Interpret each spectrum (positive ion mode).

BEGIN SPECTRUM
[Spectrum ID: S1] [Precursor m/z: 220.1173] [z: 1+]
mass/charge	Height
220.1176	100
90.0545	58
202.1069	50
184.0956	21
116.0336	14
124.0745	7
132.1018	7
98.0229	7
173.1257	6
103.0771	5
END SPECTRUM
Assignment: Neutral formula C9H17NO5 ([M+H]+); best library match pantothenic acid, SMILES CC(C)(CO)C(O)C(=O)NCCC(=O)O. Compound class: Organic oxygen compounds / Organooxygen compounds. Observed at 34 s.
Annotated peaks: m/z 90.0545 C3H8NO2+; m/z 98.0229 C4H4NO2+; m/z 116.0336 C4H6NO3+ from *C(=O)NCCC(=O)O; m/z 124.0745 C7H10NO+; m/z 184.0956 C9H14NO3+; m/z 202.1069 C9H16NO4+; m/z 220.1176 precursor

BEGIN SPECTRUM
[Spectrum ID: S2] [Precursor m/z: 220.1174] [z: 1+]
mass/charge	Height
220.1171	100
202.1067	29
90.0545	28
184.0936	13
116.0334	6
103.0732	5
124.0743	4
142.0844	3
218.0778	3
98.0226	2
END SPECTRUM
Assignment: [M+H]+, C9H17NO5, CC(C)(CO)C(O)C(=O)NCCC(=O)O, pantothenic acid [level 2]. Belongs to Organic oxygen compounds / Organooxygen compounds. Observed at 35 s.
Annotated peaks: m/z 90.0545 C3H8NO2+; m/z 98.0226 C4H4NO2+; m/z 116.0334 C4H6NO3+ from *C(=O)NCCC(=O)O; m/z 124.0743 C7H10NO+; m/z 202.1067 C9H16NO4+; m/z 220.1171 precursor

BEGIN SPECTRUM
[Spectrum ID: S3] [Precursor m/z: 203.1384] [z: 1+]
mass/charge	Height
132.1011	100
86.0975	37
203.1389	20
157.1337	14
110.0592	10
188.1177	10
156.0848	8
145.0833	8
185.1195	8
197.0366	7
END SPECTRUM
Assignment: Likely formula C9H18N2O3 ([M+H]+, ion C9H19N2O3+). Likely class: Carboxylic acids and derivatives. Observed at 38 s.
Structure candidates for C9H18N2O3 [M+H]+, most likely first: Ala-Ile, CCC(C)C(NC(=O)C(C)N)C(=O)O (0.30); Ala-Leu, CC(C)CC(NC(=O)C(C)N)C(=O)O (0.23); other (0.47)
Annotated peaks: m/z 110.0592 C6H8NO+; m/z 132.1011 C6H14NO2+; m/z 157.1337 C8H17N2O+; m/z 203.1389 precursor

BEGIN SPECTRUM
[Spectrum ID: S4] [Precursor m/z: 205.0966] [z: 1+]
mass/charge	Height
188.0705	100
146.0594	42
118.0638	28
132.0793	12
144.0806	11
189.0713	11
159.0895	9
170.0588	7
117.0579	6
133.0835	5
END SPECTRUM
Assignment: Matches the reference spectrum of Tryptophan. Formula C11H12N2O2, ion [M+H]+, structure NC(Cc1c[nH]c2ccccc12)C(=O)O. Could also be O=C(O)CNCc1c[nH]c2ccccc12. Belongs to Organoheterocyclic compounds > Indoles and derivatives. Observed at 52 s.
Annotated peaks: m/z 118.0638 C8H8N+; m/z 144.0806 C10H10N+; m/z 146.0594 C9H8NO+; m/z 170.0588 C11H8NO+; m/z 188.0705 C11H10NO2+

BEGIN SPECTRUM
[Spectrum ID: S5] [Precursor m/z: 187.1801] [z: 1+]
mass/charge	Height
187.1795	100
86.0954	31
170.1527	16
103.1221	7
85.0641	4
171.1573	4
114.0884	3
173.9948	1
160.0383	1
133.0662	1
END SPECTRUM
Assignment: Likely formula C10H22N2O ([M+H]+, ion C10H23N2O+). Observed at 60 s.
Structure candidates for C10H22N2O [M+H]+, most likely first: C5:0 Cadaverine, CCCCC(=O)NCCCCCN (in silico) (0.06); N-(5-aminopentyl)-3-methylbutanamide, CC(C)CC(=O)NCCCCCN (in silico) (0.05); other (0.89)
Annotated peaks: m/z 85.0641 C5H9O+; m/z 86.0954 C5H12N+; m/z 103.1221 C5H15N2+; m/z 170.1527 C10H20NO+; m/z 187.1795 precursor

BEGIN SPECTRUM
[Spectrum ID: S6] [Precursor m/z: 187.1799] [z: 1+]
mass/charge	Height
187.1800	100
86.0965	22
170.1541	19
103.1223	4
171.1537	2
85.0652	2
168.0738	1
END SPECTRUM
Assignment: Likely formula C10H22N2O ([M+H]+, ion C10H23N2O+). Observed at 61 s.
Structure candidates for C10H22N2O [M+H]+, most likely first: C5:0 Cadaverine, CCCCC(=O)NCCCCCN (in silico) (0.06); N-(5-aminopentyl)-3-methylbutanamide, CC(C)CC(=O)NCCCCCN (in silico) (0.05); other (0.89)
Annotated peaks: m/z 85.0652 C5H9O+; m/z 86.0965 C5H12N+; m/z 103.1223 C5H15N2+; m/z 170.1541 C10H20NO+; m/z 187.1800 precursor

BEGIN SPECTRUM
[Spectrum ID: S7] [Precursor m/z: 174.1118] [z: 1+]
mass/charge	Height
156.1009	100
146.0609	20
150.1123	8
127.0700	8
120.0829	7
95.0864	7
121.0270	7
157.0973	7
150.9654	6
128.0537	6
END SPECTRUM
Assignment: Likely formula C8H15NO3 ([M+H]+, ion C8H16NO3+). Observed at 69 s.
Structure candidates for C8H15NO3 [M+H]+, most likely first: swainsonine, OC1CN2CCCC(O)C2C1O (0.33); 1,2,3,5,6,7,8,8a-octahydroindolizine-1,7,8-triol, OC1CCN2CCC(O)C2C1O (0.05); other (0.62)
Annotated peaks: m/z 156.1009 C8H14NO2+

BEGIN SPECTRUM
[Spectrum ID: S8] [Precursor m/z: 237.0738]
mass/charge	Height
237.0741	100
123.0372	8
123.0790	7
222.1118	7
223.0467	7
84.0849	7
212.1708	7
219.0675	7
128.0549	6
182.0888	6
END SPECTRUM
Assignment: No confident match or formula. Observed at 79 s.

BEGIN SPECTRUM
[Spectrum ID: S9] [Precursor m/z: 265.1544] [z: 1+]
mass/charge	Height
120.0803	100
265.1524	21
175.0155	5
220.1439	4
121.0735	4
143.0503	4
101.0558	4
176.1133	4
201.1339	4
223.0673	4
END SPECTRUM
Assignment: The ion is C14H21N2O3+. Observed at 90 s.
Annotated peaks: m/z 120.0803 C8H10N+; m/z 265.1524 precursor

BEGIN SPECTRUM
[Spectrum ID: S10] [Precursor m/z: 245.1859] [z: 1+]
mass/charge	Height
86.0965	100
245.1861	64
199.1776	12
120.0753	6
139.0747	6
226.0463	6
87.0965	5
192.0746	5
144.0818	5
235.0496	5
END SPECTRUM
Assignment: Likely formula C12H24N2O3 ([M+H]+, ion C12H25N2O3+). Likely class: Carboxylic acids and derivatives. Observed at 98 s.
Structure candidates for C12H24N2O3 [M+H]+, most likely first: Leucylleucine, CC(C)CC(N)C(=O)NC(CC(C)C)C(=O)O (0.19); H-Leu-Ile-OH, CCC(C)C(NC(=O)C(N)CC(C)C)C(=O)O (0.10); H-Ile-Leu-OH, CCC(C)C(N)C(=O)NC(CC(C)C)C(=O)O (0.05); Isoleucylisoleucine, CCC(C)C(N)C(=O)NC(C(=O)O)C(C)CC (0.03); other (0.63)
Annotated peaks: m/z 86.0965 C5H12N+; m/z 245.1861 precursor

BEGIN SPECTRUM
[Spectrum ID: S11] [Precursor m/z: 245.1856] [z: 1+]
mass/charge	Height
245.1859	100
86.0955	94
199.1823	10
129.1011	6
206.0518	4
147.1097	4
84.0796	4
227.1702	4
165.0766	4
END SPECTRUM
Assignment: Likely formula C12H24N2O3 ([M+H]+, ion C12H25N2O3+). Likely class: Carboxylic acids and derivatives. Observed at 99 s.
Structure candidates for C12H24N2O3 [M+H]+, most likely first: Leucylleucine, CC(C)CC(N)C(=O)NC(CC(C)C)C(=O)O (0.10); H-Leu-Ile-OH, CCC(C)C(NC(=O)C(N)CC(C)C)C(=O)O (0.08); H-Ile-Leu-OH, CCC(C)C(N)C(=O)NC(CC(C)C)C(=O)O (0.05); other (0.77)
Annotated peaks: m/z 84.0796 C5H10N+; m/z 86.0955 C5H12N+; m/z 129.1011 C6H13N2O+; m/z 245.1859 precursor

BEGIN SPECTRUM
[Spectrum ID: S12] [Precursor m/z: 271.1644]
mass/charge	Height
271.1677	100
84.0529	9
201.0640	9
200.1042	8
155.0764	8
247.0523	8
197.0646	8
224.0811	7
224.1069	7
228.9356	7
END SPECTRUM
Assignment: Not annotated. Observed at 99 s.

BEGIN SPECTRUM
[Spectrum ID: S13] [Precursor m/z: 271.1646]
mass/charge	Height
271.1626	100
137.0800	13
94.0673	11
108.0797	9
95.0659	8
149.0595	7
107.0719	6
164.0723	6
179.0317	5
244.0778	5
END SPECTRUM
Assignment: No annotation. Observed at 103 s.

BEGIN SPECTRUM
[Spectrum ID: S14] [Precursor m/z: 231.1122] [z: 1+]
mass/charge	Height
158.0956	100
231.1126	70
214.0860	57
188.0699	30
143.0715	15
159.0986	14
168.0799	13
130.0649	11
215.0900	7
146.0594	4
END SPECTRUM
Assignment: [M+H]+, C13H14N2O2, CC1NC(C(=O)O)Cc2c1[nH]c1ccccc21, Tetrahydroharman-3-carboxylic acid [level 2]. Compound class: Alkaloids and derivatives > Harmala alkaloids. Observed at 103 s.
Annotated peaks: m/z 130.0649 C9H8N+ indolylmethyl (quinolinium); m/z 143.0715 C10H9N+•; m/z 146.0594 C9H8NO+; m/z 158.0956 C11H12N+; m/z 168.0799 C12H10N+; m/z 188.0699 C11H10NO2+; m/z 214.0860 C13H12NO2+; m/z 231.1126 precursor

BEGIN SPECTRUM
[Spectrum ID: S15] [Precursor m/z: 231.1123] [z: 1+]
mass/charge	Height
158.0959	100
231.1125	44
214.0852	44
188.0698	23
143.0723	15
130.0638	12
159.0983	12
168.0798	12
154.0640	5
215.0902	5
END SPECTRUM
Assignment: Neutral formula C13H14N2O2 ([M+H]+); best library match Tetrahydroharman-3-carboxylic acid, SMILES CC1NC(C(=O)O)Cc2c1[nH]c1ccccc21. Class: Alkaloids and derivatives / Harmala alkaloids. Observed at 104 s.
Annotated peaks: m/z 130.0638 C9H8N+ indolylmethyl (quinolinium); m/z 143.0723 C10H9N+•; m/z 154.0640 C11H8N+; m/z 158.0959 C11H12N+; m/z 168.0798 C12H10N+; m/z 188.0698 C11H10NO2+; m/z 214.0852 C13H12NO2+; m/z 231.1125 precursor

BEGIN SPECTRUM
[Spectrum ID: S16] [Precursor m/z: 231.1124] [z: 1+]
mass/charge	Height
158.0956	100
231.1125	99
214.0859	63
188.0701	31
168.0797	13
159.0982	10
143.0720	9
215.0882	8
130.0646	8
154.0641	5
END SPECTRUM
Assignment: Tetrahydroharman-3-carboxylic acid, C13H14N2O2, [M+H]+, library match (level 2). SMILES CC1NC(C(=O)O)Cc2c1[nH]c1ccccc21. (Alkaloids and derivatives > Harmala alkaloids). Observed at 105 s.
Annotated peaks: m/z 130.0646 C9H8N+ indolylmethyl (quinolinium); m/z 154.0641 C11H8N+; m/z 158.0956 C11H12N+; m/z 168.0797 C12H10N+; m/z 188.0701 C11H10NO2+; m/z 214.0859 C13H12NO2+; m/z 231.1125 precursor

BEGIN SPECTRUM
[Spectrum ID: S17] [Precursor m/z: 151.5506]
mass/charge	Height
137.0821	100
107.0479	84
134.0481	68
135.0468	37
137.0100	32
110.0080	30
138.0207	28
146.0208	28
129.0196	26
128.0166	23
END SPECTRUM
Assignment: Unknown. Observed at 105 s.

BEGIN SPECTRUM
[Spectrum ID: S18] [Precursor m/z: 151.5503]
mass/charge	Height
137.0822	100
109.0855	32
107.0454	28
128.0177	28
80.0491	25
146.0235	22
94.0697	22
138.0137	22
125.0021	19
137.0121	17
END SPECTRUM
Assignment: Unassigned. Observed at 107 s.

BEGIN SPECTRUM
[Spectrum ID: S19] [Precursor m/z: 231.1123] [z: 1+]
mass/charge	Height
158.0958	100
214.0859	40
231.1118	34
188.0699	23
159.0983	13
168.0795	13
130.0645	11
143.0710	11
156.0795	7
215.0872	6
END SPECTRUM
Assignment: Tetrahydroharman-3-carboxylic acid, C13H14N2O2, [M+H]+, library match (level 2). SMILES c12ccccc1[nH]c1c2CC(C(=O)O)NC1C. (Alkaloids and derivatives > Harmala alkaloids). Observed at 108 s.
Annotated peaks: m/z 130.0645 C9H8N+ indolylmethyl (quinolinium); m/z 158.0958 C11H12N+; m/z 168.0795 C12H10N+; m/z 188.0699 C11H10NO2+; m/z 214.0859 C13H12NO2+; m/z 231.1118 precursor

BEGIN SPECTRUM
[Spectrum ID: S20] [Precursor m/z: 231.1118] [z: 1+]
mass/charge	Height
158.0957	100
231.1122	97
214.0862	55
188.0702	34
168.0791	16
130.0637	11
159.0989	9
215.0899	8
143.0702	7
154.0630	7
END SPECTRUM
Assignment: C13H14N2O2, seen as [M+H]+. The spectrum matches Tetrahydroharman-3-carboxylic acid, CC1NC(C(=O)O)Cc2c1[nH]c1ccccc21 (MSI level 2). Belongs to Alkaloids and derivatives / Harmala alkaloids. Observed at 108 s.
Annotated peaks: m/z 130.0637 C9H8N+ indolylmethyl (quinolinium); m/z 158.0957 C11H12N+; m/z 188.0702 C11H10NO2+; m/z 214.0862 C13H12NO2+; m/z 231.1122 precursor

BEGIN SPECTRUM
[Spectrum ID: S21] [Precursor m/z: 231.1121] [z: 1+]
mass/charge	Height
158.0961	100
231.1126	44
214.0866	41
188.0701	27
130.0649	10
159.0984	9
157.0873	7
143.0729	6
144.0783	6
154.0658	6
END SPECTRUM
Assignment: C13H14N2O2, seen as [M+H]+. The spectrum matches Tetrahydroharman-3-carboxylic acid, CC1NC(C(=O)O)Cc2c1[nH]c1ccccc21 (MSI level 2). Class: Alkaloids and derivatives / Harmala alkaloids. Observed at 109 s.
Annotated peaks: m/z 130.0649 C9H8N+ indolylmethyl (quinolinium); m/z 158.0961 C11H12N+; m/z 188.0701 C11H10NO2+; m/z 214.0866 C13H12NO2+; m/z 231.1126 precursor

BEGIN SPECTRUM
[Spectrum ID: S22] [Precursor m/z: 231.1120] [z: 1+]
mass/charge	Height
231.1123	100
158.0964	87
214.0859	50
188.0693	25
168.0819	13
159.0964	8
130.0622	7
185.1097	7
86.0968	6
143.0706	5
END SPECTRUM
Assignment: C13H14N2O2, [M+H]+: Tetrahydroharman-3-carboxylic acid or an isomer (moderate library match). CC1NC(C(=O)O)Cc2c1[nH]c1ccccc21. (Alkaloids and derivatives > Harmala alkaloids). Observed at 112 s.
Annotated peaks: m/z 158.0964 C11H12N+; m/z 188.0693 C11H10NO2+; m/z 214.0859 C13H12NO2+; m/z 231.1123 precursor

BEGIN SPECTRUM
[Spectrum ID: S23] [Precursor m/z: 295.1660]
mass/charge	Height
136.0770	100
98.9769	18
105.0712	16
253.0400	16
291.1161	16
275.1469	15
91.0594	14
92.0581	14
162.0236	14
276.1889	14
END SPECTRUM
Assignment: No confident match or formula. Observed at 117 s.

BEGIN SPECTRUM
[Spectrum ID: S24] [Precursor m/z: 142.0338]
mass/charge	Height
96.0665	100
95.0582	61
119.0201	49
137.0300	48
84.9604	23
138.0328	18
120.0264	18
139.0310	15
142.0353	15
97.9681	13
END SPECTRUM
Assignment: No annotation. Observed at 130 s.

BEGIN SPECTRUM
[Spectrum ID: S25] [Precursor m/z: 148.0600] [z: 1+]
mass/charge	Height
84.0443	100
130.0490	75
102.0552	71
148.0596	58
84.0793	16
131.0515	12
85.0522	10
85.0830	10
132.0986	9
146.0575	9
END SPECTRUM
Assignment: glutamic acid, NC(CCC(=O)O)C(=O)O; C5H9NO4, [M+H]+. No standard was run. Likely class: Carboxylic acids and derivatives. Observed at 131 s.
Structure candidates for C5H9NO4 [M+H]+, most likely first: glutamic acid, NC(CCC(=O)O)C(=O)O (0.91); other (0.09)
Annotated peaks: m/z 84.0443 C4H6NO+; m/z 102.0552 C4H8NO2+; m/z 130.0490 C5H8NO3+; m/z 148.0596 precursor

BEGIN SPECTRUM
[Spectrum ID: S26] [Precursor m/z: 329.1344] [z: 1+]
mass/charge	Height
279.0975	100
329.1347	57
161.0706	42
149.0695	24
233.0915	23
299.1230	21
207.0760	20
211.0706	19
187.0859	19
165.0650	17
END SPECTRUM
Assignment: Likely formula C14H20N2O7 ([M+H]+, ion C14H21N2O7+). Observed at 131 s.
Structure candidates for C14H20N2O7 [M+H]+, most likely first: CC=C(NC1=C(OC)C(=NCC(=O)O)CC(O)(CO)C1)C(=O)O (0.21); COC1=C(NC(C(=O)O)C(C)O)C=C(CO)CC1=NCC(=O)O (in silico) (0.07); other (0.72)
Annotated peaks: m/z 149.0695 C8H9N2O+; m/z 161.0706 C9H9N2O+; m/z 165.0650 C8H9N2O2+; m/z 187.0859 C11H11N2O+; m/z 207.0760 C10H11N2O3+; m/z 211.0706 C9H11N2O4+; m/z 233.0915 C12H13N2O3+; m/z 279.0975 C13H15N2O5+; m/z 299.1230 C13H19N2O6+; m/z 329.1347 precursor

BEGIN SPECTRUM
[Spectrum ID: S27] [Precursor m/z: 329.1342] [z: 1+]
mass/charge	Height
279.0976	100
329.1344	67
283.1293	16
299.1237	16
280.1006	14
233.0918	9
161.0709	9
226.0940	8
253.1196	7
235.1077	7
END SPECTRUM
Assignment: Likely formula C14H20N2O7 ([M+H]+, ion C14H21N2O7+). Observed at 131 s.
Structure candidates for C14H20N2O7 [M+H]+, most likely first: CC=C(NC1=C(OC)C(=NCC(=O)O)CC(O)(CO)C1)C(=O)O (0.21); COC1=C(NC(C(=O)O)C(C)O)C=C(CO)CC1=NCC(=O)O (in silico) (0.07); other (0.72)
Annotated peaks: m/z 161.0709 C9H9N2O+; m/z 233.0918 C12H13N2O3+; m/z 235.1077 C12H15N2O3+; m/z 279.0976 C13H15N2O5+; m/z 283.1293 C13H19N2O5+; m/z 299.1237 C13H19N2O6+; m/z 329.1344 precursor

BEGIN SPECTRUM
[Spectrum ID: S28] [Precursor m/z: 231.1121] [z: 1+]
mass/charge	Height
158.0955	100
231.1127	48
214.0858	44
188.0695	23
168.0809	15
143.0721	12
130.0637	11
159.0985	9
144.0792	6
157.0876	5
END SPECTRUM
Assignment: Tetrahydroharman-3-carboxylic acid, C13H14N2O2, [M+H]+, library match (level 2). SMILES N1C(C(=O)O)Cc2c([nH]c3ccccc23)C1C. Class: Alkaloids and derivatives > Harmala alkaloids. Observed at 132 s.
Annotated peaks: m/z 130.0637 C9H8N+ indolylmethyl (quinolinium); m/z 143.0721 C10H9N+•; m/z 158.0955 C11H12N+; m/z 168.0809 C12H10N+; m/z 188.0695 C11H10NO2+; m/z 214.0858 C13H12NO2+; m/z 231.1127 precursor

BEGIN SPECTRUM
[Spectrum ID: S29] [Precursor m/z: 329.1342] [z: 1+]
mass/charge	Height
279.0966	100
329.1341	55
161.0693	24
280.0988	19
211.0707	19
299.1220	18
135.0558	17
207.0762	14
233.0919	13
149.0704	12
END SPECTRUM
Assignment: Likely formula C14H20N2O7 ([M+H]+, ion C14H21N2O7+). Observed at 132 s.
Structure candidates for C14H20N2O7 [M+H]+, most likely first: CC=C(NC1=C(OC)C(=NCC(=O)O)CC(O)(CO)C1)C(=O)O (0.21); COC1=C(NC(C(=O)O)C(C)O)C=C(CO)CC1=NCC(=O)O (in silico) (0.07); other (0.72)
Annotated peaks: m/z 135.0558 C7H7N2O+; m/z 149.0704 C8H9N2O+; m/z 207.0762 C10H11N2O3+; m/z 211.0707 C9H11N2O4+; m/z 233.0919 C12H13N2O3+; m/z 279.0966 C13H15N2O5+; m/z 299.1220 C13H19N2O6+; m/z 329.1341 precursor

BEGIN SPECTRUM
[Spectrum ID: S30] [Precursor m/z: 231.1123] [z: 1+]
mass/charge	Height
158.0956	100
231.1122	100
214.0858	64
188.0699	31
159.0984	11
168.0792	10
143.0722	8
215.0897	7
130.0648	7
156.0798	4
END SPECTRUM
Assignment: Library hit: Tetrahydroharman-3-carboxylic acid; C13H14N2O2; [M+H]+; CC1NC(C(=O)O)Cc2c1[nH]c1ccccc21. Class: Harmala alkaloids. Observed at 133 s.
Annotated peaks: m/z 130.0648 C9H8N+ indolylmethyl (quinolinium); m/z 158.0956 C11H12N+; m/z 168.0792 C12H10N+; m/z 188.0699 C11H10NO2+; m/z 214.0858 C13H12NO2+; m/z 231.1122 precursor

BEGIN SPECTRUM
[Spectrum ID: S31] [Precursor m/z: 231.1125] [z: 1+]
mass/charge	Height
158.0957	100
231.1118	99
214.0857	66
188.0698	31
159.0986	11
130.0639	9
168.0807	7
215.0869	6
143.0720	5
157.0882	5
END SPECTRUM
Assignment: Tetrahydroharman-3-carboxylic acid, C13H14N2O2, [M+H]+, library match (level 2). SMILES CC1NC(C(=O)O)Cc2c1[nH]c1ccccc21. Compound class: Harmala alkaloids. Observed at 134 s.
Annotated peaks: m/z 130.0639 C9H8N+ indolylmethyl (quinolinium); m/z 158.0957 C11H12N+; m/z 168.0807 C12H10N+; m/z 188.0698 C11H10NO2+; m/z 214.0857 C13H12NO2+; m/z 231.1118 precursor

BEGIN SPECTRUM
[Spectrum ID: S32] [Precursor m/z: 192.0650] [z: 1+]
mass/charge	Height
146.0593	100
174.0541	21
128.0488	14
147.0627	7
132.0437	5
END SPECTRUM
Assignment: Neutral formula C10H9NO3 ([M+H]+); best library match (2-oxo-2,3-dihydro-1H-indol-3-yl)acetic acid, SMILES O=C(O)CC1C(=O)Nc2ccccc21. Could also be O=C(O)Cc1c(O)[nH]c2ccccc12. Class: Organoheterocyclic compounds > Indoles and derivatives. Observed at 138 s.
Annotated peaks: m/z 128.0488 C9H6N+; m/z 132.0437 C8H6NO+; m/z 146.0593 C9H8NO+; m/z 174.0541 C10H8NO2+

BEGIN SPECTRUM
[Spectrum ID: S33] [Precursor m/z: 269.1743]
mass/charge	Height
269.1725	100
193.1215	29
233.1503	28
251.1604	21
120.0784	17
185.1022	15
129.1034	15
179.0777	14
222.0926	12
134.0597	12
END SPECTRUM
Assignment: No annotation. Observed at 141 s.

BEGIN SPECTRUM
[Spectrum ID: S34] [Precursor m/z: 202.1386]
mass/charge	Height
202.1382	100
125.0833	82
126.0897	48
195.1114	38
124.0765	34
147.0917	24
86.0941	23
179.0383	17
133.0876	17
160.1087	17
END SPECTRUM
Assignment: Unassigned. Observed at 143 s.

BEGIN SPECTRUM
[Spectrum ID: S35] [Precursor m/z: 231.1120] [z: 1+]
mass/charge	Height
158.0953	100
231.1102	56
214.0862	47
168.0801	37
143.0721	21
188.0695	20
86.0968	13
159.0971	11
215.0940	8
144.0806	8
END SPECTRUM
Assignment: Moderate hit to Tetrahydroharman-3-carboxylic acid, CC1NC(C(=O)O)Cc2c1[nH]c1ccccc21; C13H14N2O2 as [M+H]+. The formula is firmer than the structure. Compound class: Alkaloids and derivatives > Harmala alkaloids. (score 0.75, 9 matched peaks). Observed at 146 s.
Annotated peaks: m/z 143.0721 C10H9N+•; m/z 144.0806 C10H10N+; m/z 158.0953 C11H12N+; m/z 168.0801 C12H10N+; m/z 188.0695 C11H10NO2+; m/z 214.0862 C13H12NO2+; m/z 231.1102 precursor

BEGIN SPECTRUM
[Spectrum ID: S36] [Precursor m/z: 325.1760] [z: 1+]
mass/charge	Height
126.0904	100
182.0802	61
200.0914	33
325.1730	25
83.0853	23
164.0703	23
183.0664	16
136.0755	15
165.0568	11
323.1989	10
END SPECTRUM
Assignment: Tentative composition C16H25N2O5+. Observed at 153 s.
Annotated peaks: m/z 83.0853 C6H11+; m/z 126.0904 C7H12NO+; m/z 136.0755 C8H10NO+; m/z 164.0703 C9H10NO2+; m/z 165.0568 C12H7N+•; m/z 182.0802 C9H12NO3+; m/z 200.0914 C9H14NO4+; m/z 325.1730 precursor

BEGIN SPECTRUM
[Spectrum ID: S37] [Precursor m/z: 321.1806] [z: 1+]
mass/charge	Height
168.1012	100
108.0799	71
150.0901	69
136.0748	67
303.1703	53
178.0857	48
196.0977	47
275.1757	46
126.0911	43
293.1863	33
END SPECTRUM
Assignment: The ion is C17H25N2O4+. Observed at 168 s.
Annotated peaks: m/z 108.0799 C7H10N+; m/z 126.0911 C7H12NO+; m/z 136.0748 C8H10NO+; m/z 150.0901 C9H12NO+; m/z 168.1012 C9H14NO2+; m/z 178.0857 C10H12NO2+; m/z 275.1757 C16H23N2O2+; m/z 293.1863 C16H25N2O3+; m/z 303.1703 C17H23N2O3+

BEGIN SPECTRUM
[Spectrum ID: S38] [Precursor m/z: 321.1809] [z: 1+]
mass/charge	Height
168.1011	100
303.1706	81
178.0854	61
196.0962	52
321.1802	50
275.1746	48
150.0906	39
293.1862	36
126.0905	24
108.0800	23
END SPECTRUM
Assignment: The ion is C17H25N2O4+. Observed at 168 s.
Annotated peaks: m/z 108.0800 C7H10N+; m/z 126.0905 C7H12NO+; m/z 150.0906 C9H12NO+; m/z 168.1011 C9H14NO2+; m/z 178.0854 C10H12NO2+; m/z 196.0962 C10H14NO3+; m/z 275.1746 C16H23N2O2+; m/z 293.1862 C16H25N2O3+; m/z 303.1706 C17H23N2O3+; m/z 321.1802 precursor
